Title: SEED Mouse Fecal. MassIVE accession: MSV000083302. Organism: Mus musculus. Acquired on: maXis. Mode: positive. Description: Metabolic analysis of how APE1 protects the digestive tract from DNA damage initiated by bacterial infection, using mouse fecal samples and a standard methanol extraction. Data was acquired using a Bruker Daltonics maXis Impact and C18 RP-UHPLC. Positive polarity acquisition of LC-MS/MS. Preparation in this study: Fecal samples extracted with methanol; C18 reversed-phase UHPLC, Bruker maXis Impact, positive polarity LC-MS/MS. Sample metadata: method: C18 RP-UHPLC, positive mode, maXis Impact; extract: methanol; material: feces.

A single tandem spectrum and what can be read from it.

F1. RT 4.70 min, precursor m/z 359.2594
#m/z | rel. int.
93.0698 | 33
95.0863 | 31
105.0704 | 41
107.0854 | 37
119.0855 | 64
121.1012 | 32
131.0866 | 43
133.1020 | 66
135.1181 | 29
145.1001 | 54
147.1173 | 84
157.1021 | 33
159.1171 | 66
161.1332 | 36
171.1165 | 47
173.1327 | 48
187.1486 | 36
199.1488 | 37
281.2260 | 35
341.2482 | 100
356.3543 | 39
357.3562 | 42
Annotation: Peaks explained: 341.2482 C23H33O2+, 147.1173 C11H15+. Level 3: related to the [M+H]+ ion of pregnenolone, CC(=O)C1CCC2C3CC=C4CC(O)CCC4(C)C3CCC12C, with +C2H2O (+42.0106 Da). Formula C23H34O3, [M+H]+. The formula is firmer than the structure.
